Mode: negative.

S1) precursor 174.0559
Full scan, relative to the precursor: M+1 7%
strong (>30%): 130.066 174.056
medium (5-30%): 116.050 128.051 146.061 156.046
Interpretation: The ion is C10H8NO2-. Class: Indoles and derivatives. Confidence 1.00. RT 5.2 min.
Assigned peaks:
- 174.056 C10H8NO2- precursor
- 156.046 C10H6NO-
- 146.061 C9H8NO-
- 130.066 C9H8N-
- 128.051 C9H6N-
- 116.050 C8H6N-

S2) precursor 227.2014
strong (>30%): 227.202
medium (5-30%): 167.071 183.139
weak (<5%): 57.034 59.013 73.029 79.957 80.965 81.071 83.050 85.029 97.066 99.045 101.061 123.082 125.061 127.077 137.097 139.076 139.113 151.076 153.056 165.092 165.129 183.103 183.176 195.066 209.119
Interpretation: The ion is C14H27O2-. Confidence 0.94. RT 5.2 min.
Assigned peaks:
- 227.202 C14H27O2- precursor
- 183.176 C12H23O-
- 183.139 C11H19O2-
- 165.129 C11H17O-
- 139.113 C9H15O-
- 127.077 C7H11O2-
- 123.082 C8H11O-
- 101.061 C5H9O2-
- 99.045 C5H7O2-
- 97.066 C6H9O-
- 85.029 C4H5O2-
- 83.050 C5H7O-
- 81.071 C6H9-
- 73.029 C3H5O2-
- 59.013 C2H3O2-
- 57.034 C3H5O-

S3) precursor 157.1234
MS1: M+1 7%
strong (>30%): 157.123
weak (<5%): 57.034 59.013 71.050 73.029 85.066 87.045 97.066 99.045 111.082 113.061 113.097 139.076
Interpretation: Likely formula C9H18O2 ([M-H]-, ion C9H17O2-). Confidence 0.98. RT 5.3 min.
Assigned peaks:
- 157.123 C9H17O2- precursor
- 113.097 C7H13O-
- 113.061 C6H9O2-
- 111.082 C7H11O-
- 99.045 C5H7O2-
- 97.066 C6H9O-
- 87.045 C4H7O2-
- 85.066 C5H9O-
- 73.029 C3H5O2-
- 71.050 C4H7O-
- 59.013 C2H3O2-
- 57.034 C3H5O-
Candidates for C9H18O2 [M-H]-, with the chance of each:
- Perlargonic acid, CCCCCCCCC(=O)O (0.06)
- 3,4,5-trimethylhexanoic acid, CC(C)C(C)C(C)CC(=O)O (0.05)
- 2-ethylheptanoic acid, CCCCCC(CC)C(=O)O (0.05)
- 4-methyl-3-propan-2-ylpentanoic acid, CC(C)C(CC(=O)O)C(C)C (0.04)
- 3,5,5-trimethyl-hexanoic acid, CC(CC(=O)O)CC(C)(C)C (0.04)
- something else (0.76)

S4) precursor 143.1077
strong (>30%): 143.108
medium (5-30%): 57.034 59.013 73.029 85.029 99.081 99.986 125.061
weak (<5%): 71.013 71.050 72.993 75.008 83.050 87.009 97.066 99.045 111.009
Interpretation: Likely formula C8H16O2 ([M-H]-, ion C8H15O2-). Confidence 0.96. RT 5.3 min.
Assigned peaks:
- 143.108 C8H15O2- precursor
- 99.081 C6H11O-
- 99.045 C5H7O2-
- 97.066 C6H9O-
- 85.029 C4H5O2-
- 83.050 C5H7O-
- 73.029 C3H5O2-
- 71.050 C4H7O-
- 71.013 C3H3O2-
- 59.013 C2H3O2-
- 57.034 C3H5O-
Candidates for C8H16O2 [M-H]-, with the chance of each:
- Valproic acid, CCCC(CCC)C(=O)O (0.23)
- 2-Ethylhexanoic acid, CCCCC(CC)C(=O)O (0.06)
- 2,3,4-Trimethylpentanoic acid, CC(C)C(C)C(C)C(=O)O (0.05)
- 2,2-dimethyl-hexanoic acid, CCCCC(C)(C)C(=O)O (0.03)
- something else (0.63)

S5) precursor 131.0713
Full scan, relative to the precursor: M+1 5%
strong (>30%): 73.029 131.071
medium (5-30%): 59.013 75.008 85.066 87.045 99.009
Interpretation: The ion is C6H11O3-. Confidence 1.00. RT 5.3 min.
Assigned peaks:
- 131.071 C6H11O3- precursor
- 87.045 C4H7O2-
- 85.066 C5H9O-
- 75.008 C2H3O3-
- 73.029 C3H5O2-
- 59.013 C2H3O2-

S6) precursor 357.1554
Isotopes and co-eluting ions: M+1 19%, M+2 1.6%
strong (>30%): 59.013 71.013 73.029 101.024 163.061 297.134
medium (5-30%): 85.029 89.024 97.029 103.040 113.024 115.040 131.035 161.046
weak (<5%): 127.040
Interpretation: The ion is C17H25O8-. Confidence 1.00. RT 5.3 min.
Assigned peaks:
- 297.134 C15H21O6-
- 163.061 C6H11O5-
- 161.046 C6H9O5-
- 131.035 C5H7O4-
- 127.040 C6H7O3-
- 115.040 C5H7O3-
- 113.024 C5H5O3-
- 103.040 C4H7O3-
- 101.024 C4H5O3-
- 97.029 C5H5O2-
- 89.024 C3H5O3-
- 85.029 C4H5O2-
- 73.029 C3H5O2-
- 71.013 C3H3O2-
- 59.013 C2H3O2-

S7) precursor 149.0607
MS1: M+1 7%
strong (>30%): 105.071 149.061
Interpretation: Likely formula C9H10O2 ([M-H]-, ion C9H9O2-). Confidence 0.93. RT 5.4 min.
Assigned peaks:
- 149.061 C9H9O2- precursor
- 105.071 C8H9-

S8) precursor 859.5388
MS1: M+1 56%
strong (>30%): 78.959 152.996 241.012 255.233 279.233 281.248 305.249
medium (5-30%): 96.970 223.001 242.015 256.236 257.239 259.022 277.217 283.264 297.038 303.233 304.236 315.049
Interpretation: Likely formula C45H81O13P ([M-H]-, ion C45H80O13P-). Class: Glycerophospholipids. Confidence 0.98. RT 5.4 min.
Assigned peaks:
- 315.049 C9H16O10P-
- 305.249 C20H33O2-
- 303.233 C20H31O2-
- 297.038 C9H14O9P-
- 283.264 C18H35O2-
- 281.248 C18H33O2-
- 279.233 C18H31O2-
- 277.217 C18H29O2-
- 259.022 C6H12O9P-
- 255.233 C16H31O2-
- 241.012 C6H10O8P-
- 223.001 C6H8O7P-
- 152.996 C3H6O5P-
- 96.970 H2O4P-
- 78.959 O3P-

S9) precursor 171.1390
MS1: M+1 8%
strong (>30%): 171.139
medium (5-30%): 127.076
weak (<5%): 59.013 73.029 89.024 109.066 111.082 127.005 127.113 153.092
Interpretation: Likely formula C10H20O2 ([M-H]-, ion C10H19O2-). Confidence 0.97. RT 5.4 min.
Assigned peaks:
- 171.139 C10H19O2- precursor
- 127.113 C8H15O-
- 127.076 C7H11O2-
- 111.082 C7H11O-
- 109.066 C7H9O-
- 73.029 C3H5O2-
- 59.013 C2H3O2-

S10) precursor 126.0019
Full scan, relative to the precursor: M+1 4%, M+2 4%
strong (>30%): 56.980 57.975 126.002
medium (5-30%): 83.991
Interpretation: Likely formula C5H5NOS ([M-H]-, ion C5H4NOS-). Confidence 0.99. RT 5.4 min.
Assigned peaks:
- 126.002 C5H4NOS- precursor
- 83.991 C3H2NS-
- 57.975 CNS-
- 56.980 C2HS-
Candidates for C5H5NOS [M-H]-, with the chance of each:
- 2-sulfanyl-1H-pyridin-4-one, O=c1cc[nH]c(S)c1 (0.11)
- 2-Acetylthiazole, CC(=O)c1nccs1 (0.04)
- something else (0.85)

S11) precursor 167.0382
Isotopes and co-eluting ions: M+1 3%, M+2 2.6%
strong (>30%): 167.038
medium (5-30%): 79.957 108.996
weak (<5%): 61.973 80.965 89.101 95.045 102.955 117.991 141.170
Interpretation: Likely formula C5H12O4S ([M-H]-, ion C5H11O4S-). Class: Organic sulfonic acids and derivatives. Confidence 0.94. RT 6.7 min.
Assigned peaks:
- 167.038 C5H11O4S- precursor
- 108.996 C2H5O3S-
- 80.965 HO3S-

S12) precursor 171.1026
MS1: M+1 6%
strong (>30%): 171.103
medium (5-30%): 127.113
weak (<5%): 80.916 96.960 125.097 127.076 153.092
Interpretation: The ion is C9H15O3-. Confidence 1.00. RT 7.8 min.
Assigned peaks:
- 171.103 C9H15O3- precursor
- 153.092 C9H13O2-
- 127.113 C8H15O-
- 127.076 C7H11O2-
- 125.097 C8H13O-

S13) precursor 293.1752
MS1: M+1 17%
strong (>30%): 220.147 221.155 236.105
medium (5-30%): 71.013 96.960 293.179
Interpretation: Likely formula C17H26O4 ([M-H]-, ion C17H25O4-). Confidence 0.98. RT 7.9 min.
Assigned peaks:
- 293.179 C17H25O4- precursor
- 236.105 C13H16O4-•
- 221.155 C14H21O2-
- 220.147 C14H20O2-•
- 71.013 C3H3O2-
Candidates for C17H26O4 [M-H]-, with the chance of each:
- CC(C)(C)C1=CC(O)(CCC(=O)O)C=C(C(C)(C)C)C1=O (0.37)
- CCOC(=O)C1=CC(O)(C(C)(C)C)C(=O)C(C(C)(C)C)=C1 (0.04)
- (3,5-ditert-butyl-4-hydroxyphenyl) 3-hydroxypropanoate, CC(C)(C)c1cc(OC(=O)CCO)cc(C(C)(C)C)c1O (0.04)
- something else (0.55)

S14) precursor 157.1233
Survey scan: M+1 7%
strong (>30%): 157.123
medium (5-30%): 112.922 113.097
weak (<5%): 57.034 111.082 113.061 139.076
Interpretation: Likely formula C9H18O2 ([M-H]-, ion C9H17O2-). Class: Fatty Acyls. Confidence 0.97. RT 8.0 min.
Assigned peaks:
- 157.123 C9H17O2- precursor
- 113.097 C7H13O-
- 113.061 C6H9O2-
- 111.082 C7H11O-
- 57.034 C3H5O-
Candidates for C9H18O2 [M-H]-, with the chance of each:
- Heptyl acetate, CCCCCCCOC(C)=O (0.06)
- 3,4,5-trimethylhexanoic acid, CC(C)C(C)C(C)CC(=O)O (0.05)
- 4-methyl-3-propan-2-ylpentanoic acid, CC(C)C(CC(=O)O)C(C)C (0.05)
- Perlargonic acid, CCCCCCCCC(=O)O (0.04)
- something else (0.80)

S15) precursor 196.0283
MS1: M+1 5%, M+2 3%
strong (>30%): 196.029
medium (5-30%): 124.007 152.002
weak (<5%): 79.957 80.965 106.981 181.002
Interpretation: Likely formula C5H11NO5S ([M-H]-, ion C5H10NO5S-). Class: Organic sulfonic acids and derivatives. Confidence 1.00. RT 8.1 min.
Assigned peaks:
- 196.029 C5H10NO5S- precursor
- 152.002 C3H6NO4S-
- 124.007 C2H6NO3S-
- 106.981 C2H3O3S-
- 80.965 HO3S-
Candidates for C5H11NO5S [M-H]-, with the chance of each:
- 2-(2-hydroxypropanoylamino)ethanesulfonic acid, CC(O)C(=O)NCCS(=O)(=O)O (in silico) (0.23)
- something else (0.77)

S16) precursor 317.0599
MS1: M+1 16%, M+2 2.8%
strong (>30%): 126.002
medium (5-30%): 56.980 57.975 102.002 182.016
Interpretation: Likely formula C15H14N2O4S ([M-H]-, ion C15H13N2O4S-). Confidence 0.99. RT 8.6 min.
Assigned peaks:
- 182.016 C7H6N2O2S-•
- 126.002 C5H4NOS-
- 102.002 C3H4NOS-
- 57.975 CNS-
- 56.980 C2HS-

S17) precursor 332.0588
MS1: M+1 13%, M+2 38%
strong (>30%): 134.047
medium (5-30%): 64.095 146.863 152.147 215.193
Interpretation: C11H15N5O3S, seen as [M+Cl]-; assigned to 5'-methylthioadenosine, CSCC1OC(n2cnc3c(N)ncnc32)C(O)C1O. Confidence 0.90. RT 9.0 min.
Assigned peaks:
- 134.047 C5H4N5- deprotonated adenine
Candidates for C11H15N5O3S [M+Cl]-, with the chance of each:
- 5'-methylthioadenosine, CSCC1OC(n2cnc3c(N)ncnc32)C(O)C1O (0.90)
- something else (0.10)

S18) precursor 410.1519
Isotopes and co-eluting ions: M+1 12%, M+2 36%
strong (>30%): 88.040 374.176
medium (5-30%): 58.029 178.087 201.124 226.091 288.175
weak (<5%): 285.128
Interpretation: Likely formula C16H29N3O5S ([M+Cl]-, ion C16H29ClN3O5S-). Class: Carboxylic acids and derivatives. Confidence 1.00. RT 9.2 min.
Assigned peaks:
- 374.176 C16H28N3O5S-
- 288.175 C13H26N3O2S-
- 285.128 C13H21N2O3S-
- 226.091 C11H16NO2S-
- 201.124 C9H17N2O3-
- 178.087 C10H12NO2-
- 88.040 C3H6NO2-
- 58.029 C2H4NO-
Candidates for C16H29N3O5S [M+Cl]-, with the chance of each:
- CSCCC(NC(C)=O)C(=O)NC(CC(C)C)C(=O)NC(C)C(=O)O (in silico) (0.07)
- CCC(C)C(NC(=O)C(CCSC)NC(C)=O)C(=O)NC(C)C(=O)O (in silico) (0.03)
- something else (0.90)

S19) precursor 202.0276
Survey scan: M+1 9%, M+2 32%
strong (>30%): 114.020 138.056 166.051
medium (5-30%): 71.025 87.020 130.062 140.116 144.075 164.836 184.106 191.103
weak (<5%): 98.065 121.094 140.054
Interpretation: The ion is C8H9ClNO3-. Confidence 0.97. RT 9.3 min.
Assigned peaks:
- 166.051 C8H8NO3-
- 138.056 C7H8NO2-
- 114.020 C4H4NO3-

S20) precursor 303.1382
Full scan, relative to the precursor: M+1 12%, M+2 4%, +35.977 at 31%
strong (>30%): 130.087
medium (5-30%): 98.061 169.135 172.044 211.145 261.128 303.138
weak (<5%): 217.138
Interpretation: Likely formula C13H24N2O4S ([M-H]-, ion C13H23N2O4S-). Confidence 1.00. RT 9.8 min.
Assigned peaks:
- 303.138 C13H23N2O4S- precursor
- 261.128 C11H21N2O3S-
- 217.138 C10H21N2OS-
- 211.145 C11H19N2O2-
- 172.044 C7H10NO2S-
- 169.135 C9H17N2O-
- 130.087 C6H12NO2-
- 98.061 C5H8NO-
Candidates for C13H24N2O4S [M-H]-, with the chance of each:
- N-acetyl-methionyl-isoleucine, CCC(C)C(NC(=O)C(CCSC)NC(C)=O)C(=O)O (0.15)
- N-acetyl-methionyl-leucine, CSCCC(NC(C)=O)C(=O)NC(CC(C)C)C(=O)O (0.11)
- something else (0.74)

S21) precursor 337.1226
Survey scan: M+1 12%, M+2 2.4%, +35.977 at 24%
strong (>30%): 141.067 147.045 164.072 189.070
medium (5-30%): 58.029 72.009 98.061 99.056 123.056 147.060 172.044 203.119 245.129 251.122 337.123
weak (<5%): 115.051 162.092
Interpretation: The ion is C16H21N2O4S-. Confidence 1.00. RT 10.0 min.
Assigned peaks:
- 337.123 C16H21N2O4S- precursor
- 251.122 C13H19N2OS-
- 245.129 C14H17N2O2-
- 203.119 C12H15N2O-
- 172.044 C7H10NO2S-
- 164.072 C9H10NO2-
- 162.092 C10H12NO-
- 147.060 C5H11N2OS-
- 147.045 C9H7O2-
- 141.067 C6H9N2O2-
- 123.056 C6H7N2O-
- 115.051 C4H7N2O2-
- 99.056 C4H7N2O-
- 98.061 C5H8NO-
- 72.009 C2H2NO2-
- 58.029 C2H4NO-

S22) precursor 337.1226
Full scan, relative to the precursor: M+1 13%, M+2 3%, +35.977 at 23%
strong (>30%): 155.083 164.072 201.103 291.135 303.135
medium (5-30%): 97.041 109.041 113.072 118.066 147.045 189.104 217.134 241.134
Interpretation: Likely formula C16H22N2O4S ([M-H]-, ion C16H21N2O4S-). Confidence 0.93. RT 10.4 min.
Assigned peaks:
- 303.135 C16H19N2O4-
- 291.135 C15H19N2O4-
- 241.134 C15H17N2O-
- 217.134 C13H17N2O-
- 201.103 C12H13N2O-
- 189.104 C11H13N2O-
- 164.072 C9H10NO2-
- 155.083 C7H11N2O2-
- 147.045 C9H7O2-
- 118.066 C8H8N-
- 113.072 C5H9N2O-
- 109.041 C5H5N2O-
- 97.041 C4H5N2O-

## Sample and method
Organism: Mus musculus
MS platform: Thermo Exactive Plus Orbitrap
Preparation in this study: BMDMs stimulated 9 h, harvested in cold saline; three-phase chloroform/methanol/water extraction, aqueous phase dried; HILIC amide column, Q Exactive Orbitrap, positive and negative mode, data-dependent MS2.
Material: bone marrow-derived macrophages
Genotype: wild type
Time: 9 h
Method: HILIC, negative mode
Treatment: cystine starvation plus LPS
Data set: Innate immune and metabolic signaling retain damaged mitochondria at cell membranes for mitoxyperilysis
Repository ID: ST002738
